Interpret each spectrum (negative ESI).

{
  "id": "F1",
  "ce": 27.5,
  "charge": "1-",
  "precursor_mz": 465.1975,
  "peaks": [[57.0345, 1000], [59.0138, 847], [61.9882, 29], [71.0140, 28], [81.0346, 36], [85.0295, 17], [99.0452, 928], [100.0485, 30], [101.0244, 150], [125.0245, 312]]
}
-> Composition C20H33O12-; not identified further. Likely class: Saccharolipids.
Peak formulas, by exact mass: 125.0245 = C6H5O3-; 101.0244 = C4H5O3-; 99.0452 = C5H7O2-; 59.0138 = C2H3O2-; 57.0345 = C3H5O-

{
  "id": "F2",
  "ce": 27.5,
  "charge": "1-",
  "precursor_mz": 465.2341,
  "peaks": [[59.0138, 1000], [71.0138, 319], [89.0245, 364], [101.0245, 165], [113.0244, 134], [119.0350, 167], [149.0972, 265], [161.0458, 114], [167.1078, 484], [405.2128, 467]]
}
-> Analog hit: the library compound | CC(O)C=CC1(O)C(C)C(OC2OC(CO)C(O)C(O)C2O)C(O)CC1(C)C | [M+HCOO]- | delta +14.0157 | +CH2. 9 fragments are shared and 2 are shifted. Ion C21H37O11-, neutral C20H36O9. The link is tentative.
Peak formulas, by exact mass: 405.2128 = C19H33O9-; 161.0458 = C6H9O5-; 119.0350 = C4H7O4-; 113.0244 = C5H5O3-; 101.0245 = C4H5O3-; 89.0245 = C3H5O3-; 71.0138 = C3H3O2-; 59.0138 = C2H3O2-

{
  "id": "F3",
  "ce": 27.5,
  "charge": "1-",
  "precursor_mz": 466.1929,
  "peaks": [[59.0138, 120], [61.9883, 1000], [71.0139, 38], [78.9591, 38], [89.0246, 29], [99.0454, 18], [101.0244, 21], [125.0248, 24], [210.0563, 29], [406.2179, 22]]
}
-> Formula only (level 4): ion C19H32NO12-; adduct uncertain.
Peak formulas, by exact mass: 59.0138 = C2H3O2-

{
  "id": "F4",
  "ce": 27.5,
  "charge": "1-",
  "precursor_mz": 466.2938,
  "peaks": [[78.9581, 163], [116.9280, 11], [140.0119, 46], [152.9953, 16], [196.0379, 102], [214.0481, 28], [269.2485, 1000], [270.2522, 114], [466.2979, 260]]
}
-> LPE 17:0, C22H46NO7P, [M-H]-; lysophosphatidylethanolamine by its class-specific fragments. The spectrum gives chain length, not branching or attachment site.
Peak formulas, by exact mass: 466.2979 = C22H45NO7P- precursor; 269.2485 = C17H33O2-; 196.0379 = C5H11NO5P-; 140.0119 = C2H7NO4P-

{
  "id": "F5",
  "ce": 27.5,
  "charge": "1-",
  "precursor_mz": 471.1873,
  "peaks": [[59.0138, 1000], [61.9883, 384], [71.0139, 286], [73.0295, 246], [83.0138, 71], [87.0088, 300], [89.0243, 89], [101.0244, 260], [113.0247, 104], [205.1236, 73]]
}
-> Composition C22H31O11-; not identified further.
Peak formulas, by exact mass: 205.1236 = C13H17O2-; 113.0247 = C5H5O3-; 101.0244 = C4H5O3-; 89.0243 = C3H5O3-; 87.0088 = C3H3O3-; 83.0138 = C4H3O2-; 73.0295 = C3H5O2-; 71.0139 = C3H3O2-; 59.0138 = C2H3O2-

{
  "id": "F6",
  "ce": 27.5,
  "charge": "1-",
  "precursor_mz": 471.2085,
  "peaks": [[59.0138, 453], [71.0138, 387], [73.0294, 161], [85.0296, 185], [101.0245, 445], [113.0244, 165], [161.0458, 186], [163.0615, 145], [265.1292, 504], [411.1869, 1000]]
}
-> C19H35O13-; most likely C17H32O11 as [M+CH3COO]-. No structure assigned.
Peak formulas, by exact mass: 411.1869 = C17H31O11-; 265.1292 = C11H21O7-; 163.0615 = C6H11O5-; 161.0458 = C6H9O5-; 113.0244 = C5H5O3-; 101.0245 = C4H5O3-; 85.0296 = C4H5O2-; 73.0294 = C3H5O2-; 71.0138 = C3H3O2-; 59.0138 = C2H3O2-

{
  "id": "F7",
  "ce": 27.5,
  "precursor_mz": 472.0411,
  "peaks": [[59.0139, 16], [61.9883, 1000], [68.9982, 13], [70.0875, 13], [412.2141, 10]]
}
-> Not annotated.

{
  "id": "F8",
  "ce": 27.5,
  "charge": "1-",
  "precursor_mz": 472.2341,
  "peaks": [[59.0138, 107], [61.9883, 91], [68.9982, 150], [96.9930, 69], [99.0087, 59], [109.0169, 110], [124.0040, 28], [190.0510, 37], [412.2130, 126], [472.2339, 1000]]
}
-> Composition C26H34NO7-; not identified further.
Peak formulas, by exact mass: 472.2339 = C26H34NO7- precursor; 412.2130 = C24H30NO5-; 190.0510 = C10H8NO3-; 109.0169 = C5H3NO2-•; 99.0087 = C4H3O3-; 96.9930 = C4HO3-; 68.9982 = C3HO2-; 59.0138 = C2H3O2-

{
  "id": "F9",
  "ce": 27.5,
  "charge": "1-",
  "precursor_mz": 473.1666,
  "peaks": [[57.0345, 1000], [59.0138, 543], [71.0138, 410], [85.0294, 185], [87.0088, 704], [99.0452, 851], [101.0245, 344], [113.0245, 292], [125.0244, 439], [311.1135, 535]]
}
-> C21H29O12-; most likely C21H30O12 as [M-H]-. No structure assigned.
Peak formulas, by exact mass: 311.1135 = C15H19O7-; 125.0244 = C6H5O3-; 113.0245 = C5H5O3-; 101.0245 = C4H5O3-; 99.0452 = C5H7O2-; 87.0088 = C3H3O3-; 85.0294 = C4H5O2-; 71.0138 = C3H3O2-; 59.0138 = C2H3O2-; 57.0345 = C3H5O-

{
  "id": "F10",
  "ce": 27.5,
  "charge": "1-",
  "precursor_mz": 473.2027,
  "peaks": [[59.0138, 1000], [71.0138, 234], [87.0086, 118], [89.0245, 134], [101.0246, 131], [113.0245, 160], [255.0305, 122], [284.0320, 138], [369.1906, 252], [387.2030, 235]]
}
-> C22H33O11-; most likely C22H34O11 as [M-H]-. No structure assigned.
Peak formulas, by exact mass: 387.2030 = C19H31O8-; 113.0245 = C5H5O3-; 101.0246 = C4H5O3-; 89.0245 = C3H5O3-; 87.0086 = C3H3O3-; 71.0138 = C3H3O2-; 59.0138 = C2H3O2-

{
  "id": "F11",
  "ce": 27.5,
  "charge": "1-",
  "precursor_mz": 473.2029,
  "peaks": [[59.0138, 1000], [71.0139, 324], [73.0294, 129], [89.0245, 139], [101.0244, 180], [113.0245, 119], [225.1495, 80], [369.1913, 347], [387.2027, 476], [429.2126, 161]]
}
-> C22H33O11-; most likely C22H34O11 as [M-H]-. No structure assigned.
Peak formulas, by exact mass: 429.2126 = C21H33O9-; 387.2027 = C19H31O8-; 225.1495 = C13H21O3-; 113.0245 = C5H5O3-; 101.0244 = C4H5O3-; 89.0245 = C3H5O3-; 73.0294 = C3H5O2-; 71.0139 = C3H3O2-; 59.0138 = C2H3O2-

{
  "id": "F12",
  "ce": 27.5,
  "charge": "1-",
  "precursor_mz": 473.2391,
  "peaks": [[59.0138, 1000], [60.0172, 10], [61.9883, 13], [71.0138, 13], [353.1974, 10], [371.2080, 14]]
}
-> Ion formula probably C23H37O10-.
Peak formulas, by exact mass: 59.0138 = C2H3O2-

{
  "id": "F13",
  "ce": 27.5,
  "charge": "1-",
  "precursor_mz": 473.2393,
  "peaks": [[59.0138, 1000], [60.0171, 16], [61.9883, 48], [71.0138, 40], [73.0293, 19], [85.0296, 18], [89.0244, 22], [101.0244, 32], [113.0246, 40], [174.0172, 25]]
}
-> Ion formula probably C23H37O10-.
Peak formulas, by exact mass: 113.0246 = C5H5O3-; 71.0138 = C3H3O2-; 59.0138 = C2H3O2-

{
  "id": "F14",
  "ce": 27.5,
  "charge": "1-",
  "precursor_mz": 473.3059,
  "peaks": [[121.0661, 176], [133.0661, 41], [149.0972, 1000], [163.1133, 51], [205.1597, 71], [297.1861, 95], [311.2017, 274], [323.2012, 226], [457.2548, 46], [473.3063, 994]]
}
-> Composition C32H41O3-; not identified further.
Peak formulas, by exact mass: 473.3063 = C32H41O3- precursor; 323.2012 = C22H27O2-; 311.2017 = C21H27O2-; 297.1861 = C20H25O2-; 205.1597 = C14H21O-; 163.1133 = C11H15O-; 149.0972 = C10H13O-; 133.0661 = C9H9O-; 121.0661 = C8H9O-

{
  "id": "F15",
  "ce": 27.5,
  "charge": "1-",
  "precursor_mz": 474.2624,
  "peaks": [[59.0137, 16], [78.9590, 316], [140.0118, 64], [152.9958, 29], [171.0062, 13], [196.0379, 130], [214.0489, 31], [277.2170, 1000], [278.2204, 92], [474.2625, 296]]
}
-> Fragments are those of a lysophosphatidylethanolamine. Mass fits LPE 18:3, C23H42NO7P, as [M-H]-.
Peak formulas, by exact mass: 474.2625 = C23H41NO7P- precursor; 277.2170 = C18H29O2-; 196.0379 = C5H11NO5P-; 140.0118 = C2H7NO4P-; 78.9590 = O3P-

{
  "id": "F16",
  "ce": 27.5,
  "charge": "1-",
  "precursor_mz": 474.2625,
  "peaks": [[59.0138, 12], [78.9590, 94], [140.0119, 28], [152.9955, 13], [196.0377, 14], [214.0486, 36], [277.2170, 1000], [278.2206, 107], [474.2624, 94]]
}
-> Level 3: LPE 18:3 | C23H42NO7P | [M-H]-. Double-bond position and branching are not determined.
Peak formulas, by exact mass: 474.2624 = C23H41NO7P- precursor; 277.2170 = C18H29O2-; 78.9590 = O3P-

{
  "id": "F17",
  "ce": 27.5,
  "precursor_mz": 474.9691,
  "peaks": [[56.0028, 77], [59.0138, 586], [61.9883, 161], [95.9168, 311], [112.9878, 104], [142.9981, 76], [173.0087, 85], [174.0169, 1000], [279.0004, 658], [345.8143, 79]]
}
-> No confident match or formula.

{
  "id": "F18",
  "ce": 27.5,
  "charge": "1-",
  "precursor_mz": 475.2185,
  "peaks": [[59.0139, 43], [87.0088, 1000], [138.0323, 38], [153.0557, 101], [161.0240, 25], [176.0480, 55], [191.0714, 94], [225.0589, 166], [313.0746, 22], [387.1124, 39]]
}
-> Composition C22H35O11-; not identified further.
Peak formulas, by exact mass: 191.0714 = C11H11O3-; 153.0557 = C8H9O3-; 87.0088 = C3H3O3-; 59.0139 = C2H3O2-

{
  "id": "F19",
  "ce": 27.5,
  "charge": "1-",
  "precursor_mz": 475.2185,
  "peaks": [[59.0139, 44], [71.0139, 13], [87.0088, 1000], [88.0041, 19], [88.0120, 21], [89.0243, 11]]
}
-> Composition C22H35O11-; not identified further.
Peak formulas, by exact mass: 87.0088 = C3H3O3-; 59.0139 = C2H3O2-

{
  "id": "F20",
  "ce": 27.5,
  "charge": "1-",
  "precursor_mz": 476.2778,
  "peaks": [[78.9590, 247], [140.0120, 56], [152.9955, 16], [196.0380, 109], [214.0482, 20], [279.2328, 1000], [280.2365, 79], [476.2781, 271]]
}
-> LPE 18:2, C23H44NO7P, [M-H]-; lysophosphatidylethanolamine by its class-specific fragments. Double-bond position and branching are not determined.
Peak formulas, by exact mass: 476.2781 = C23H43NO7P- precursor; 279.2328 = C18H31O2-; 196.0380 = C5H11NO5P-; 140.0120 = C2H7NO4P-; 78.9590 = O3P-

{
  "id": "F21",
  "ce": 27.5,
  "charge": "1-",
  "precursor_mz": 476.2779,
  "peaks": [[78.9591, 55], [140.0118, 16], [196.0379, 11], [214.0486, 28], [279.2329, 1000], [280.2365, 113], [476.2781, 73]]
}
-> Lipid: LPE 18:2 (C23H44NO7P, [M-H]-).
Peak formulas, by exact mass: 476.2781 = C23H43NO7P- precursor; 279.2329 = C18H31O2-; 78.9591 = O3P-

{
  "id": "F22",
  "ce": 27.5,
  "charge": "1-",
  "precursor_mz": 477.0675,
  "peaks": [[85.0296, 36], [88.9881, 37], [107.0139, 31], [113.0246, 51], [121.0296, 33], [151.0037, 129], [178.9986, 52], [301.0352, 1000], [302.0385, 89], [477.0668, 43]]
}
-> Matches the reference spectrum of Quercetin-3-O-glucuronide. Formula C21H18O13, ion [M-H]-, structure O=C(O)C1OC(Oc2c(-c3ccc(O)c(O)c3)oc3cc(O)cc(O)c3c2=O)C(O)C(O)C1O. A positional isomer or stereoisomer could give the same spectrum. Class: Phenylpropanoids and polyketides / Flavonoids.
Peak formulas, by exact mass: 477.0668 = C21H17O13- precursor; 301.0352 = C15H9O7-; 121.0296 = C7H5O2-; 113.0246 = C5H5O3-; 85.0296 = C4H5O2-

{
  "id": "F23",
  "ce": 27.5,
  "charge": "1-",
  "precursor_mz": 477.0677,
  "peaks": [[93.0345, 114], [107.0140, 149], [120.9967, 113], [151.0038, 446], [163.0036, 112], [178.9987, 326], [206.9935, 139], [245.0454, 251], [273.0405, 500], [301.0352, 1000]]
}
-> Level 3: C21H18O13 | [M-H]- | Quercetin-3-O-glucuronide or isomer | O=C(O)C1OC(Oc2c(-c3ccc(O)c(O)c3)oc3cc(O)cc(O)c3c2=O)C(O)C(O)C1O. (Phenylpropanoids and polyketides / Flavonoids).
Peak formulas, by exact mass: 301.0352 = C15H9O7-; 273.0405 = C14H9O6-; 245.0454 = C13H9O5-

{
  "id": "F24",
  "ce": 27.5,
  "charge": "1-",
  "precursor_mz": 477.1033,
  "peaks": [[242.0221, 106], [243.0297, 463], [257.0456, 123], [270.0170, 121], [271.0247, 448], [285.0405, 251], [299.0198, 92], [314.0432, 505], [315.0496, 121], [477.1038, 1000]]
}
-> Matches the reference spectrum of Isorhamnetin-3-O-glucoside. Formula C22H22O12, ion [M-H]-, structure COc1cc(-c2oc3cc(O)cc(O)c3c(=O)c2OC2OC(CO)C(O)C(O)C2O)ccc1O. Regioisomers cannot be ruled out by MS2.
Peak formulas, by exact mass: 477.1038 = C22H21O12- precursor; 314.0432 = C16H10O7-•; 285.0405 = C15H9O6-; 257.0456 = C14H9O5-; 243.0297 = C13H7O5-

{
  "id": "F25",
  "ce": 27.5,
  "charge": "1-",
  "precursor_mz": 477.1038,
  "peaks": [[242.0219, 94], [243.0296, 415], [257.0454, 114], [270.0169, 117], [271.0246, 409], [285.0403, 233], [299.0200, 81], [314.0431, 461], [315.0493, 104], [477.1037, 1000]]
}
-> Neutral formula C22H22O12 ([M-H]-); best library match Isorhamnetin-3-O-glucoside, SMILES O=c1c(OC2OC(CO)C(O)C(O)C2O)c(-c2ccc(O)c(OC)c2)oc2cc(O)cc(O)c12. Isomers are not excluded.
Peak formulas, by exact mass: 477.1037 = C22H21O12- precursor; 314.0431 = C16H10O7-•; 285.0403 = C15H9O6-; 257.0454 = C14H9O5-; 243.0296 = C13H7O5-

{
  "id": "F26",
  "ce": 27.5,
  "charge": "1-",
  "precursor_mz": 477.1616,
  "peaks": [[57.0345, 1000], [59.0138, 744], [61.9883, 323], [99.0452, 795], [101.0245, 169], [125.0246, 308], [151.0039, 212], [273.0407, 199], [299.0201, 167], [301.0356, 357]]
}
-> Composition C20H29O13-; not identified further.
Peak formulas, by exact mass: 125.0246 = C6H5O3-; 101.0245 = C4H5O3-; 99.0452 = C5H7O2-; 59.0138 = C2H3O2-; 57.0345 = C3H5O-

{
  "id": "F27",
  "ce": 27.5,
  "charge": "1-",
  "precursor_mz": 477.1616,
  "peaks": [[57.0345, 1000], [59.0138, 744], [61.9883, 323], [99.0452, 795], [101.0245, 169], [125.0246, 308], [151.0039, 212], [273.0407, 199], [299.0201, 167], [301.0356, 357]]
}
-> Composition C20H29O13-; not identified further.
Peak formulas, by exact mass: 125.0246 = C6H5O3-; 101.0245 = C4H5O3-; 99.0452 = C5H7O2-; 59.0138 = C2H3O2-; 57.0345 = C3H5O-

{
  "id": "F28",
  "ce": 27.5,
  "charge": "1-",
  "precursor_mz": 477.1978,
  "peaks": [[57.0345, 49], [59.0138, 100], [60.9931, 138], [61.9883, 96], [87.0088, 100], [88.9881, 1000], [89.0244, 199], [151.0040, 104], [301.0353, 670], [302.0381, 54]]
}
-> Composition C21H33O12-; not identified further.
Peak formulas, by exact mass: 89.0244 = C3H5O3-; 88.9881 = C2HO4-; 87.0088 = C3H3O3-; 60.9931 = CHO3-; 59.0138 = C2H3O2-; 57.0345 = C3H5O-

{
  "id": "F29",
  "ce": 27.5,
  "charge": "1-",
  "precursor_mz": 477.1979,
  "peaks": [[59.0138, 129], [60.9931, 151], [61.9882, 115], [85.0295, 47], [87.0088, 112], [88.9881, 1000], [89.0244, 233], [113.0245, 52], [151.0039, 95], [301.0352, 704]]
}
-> Composition C21H33O12-; not identified further.
Peak formulas, by exact mass: 113.0245 = C5H5O3-; 89.0244 = C3H5O3-; 88.9881 = C2HO4-; 87.0088 = C3H3O3-; 85.0295 = C4H5O2-; 60.9931 = CHO3-; 59.0138 = C2H3O2-

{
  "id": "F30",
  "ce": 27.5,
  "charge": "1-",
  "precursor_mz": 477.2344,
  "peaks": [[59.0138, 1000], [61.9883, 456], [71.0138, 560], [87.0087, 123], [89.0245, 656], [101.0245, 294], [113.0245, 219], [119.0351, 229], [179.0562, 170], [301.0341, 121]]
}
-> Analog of Geranyl 6-O-alpha-L-arabinofuranosyl-beta-D-glucopyranoside (CC(C)=CCCC(C)=CCOC1OC(COC2OC(CO)C(O)C2O)C(O)C(O)C1O); mass difference +30.0106, +CH2O. (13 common, 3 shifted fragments) Formula C22H38O11, [M-H]-. The formula is firmer than the structure.
Peak formulas, by exact mass: 179.0562 = C6H11O6-; 119.0351 = C4H7O4-; 113.0245 = C5H5O3-; 101.0245 = C4H5O3-; 89.0245 = C3H5O3-; 87.0087 = C3H3O3-; 71.0138 = C3H3O2-; 59.0138 = C2H3O2-

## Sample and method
Species named by the depositors: Allium macrostemon
Acquired on: Q Exactive
Dataset: Reference metabolome of Allium macrostemon, several tissues, redundant spectra removed
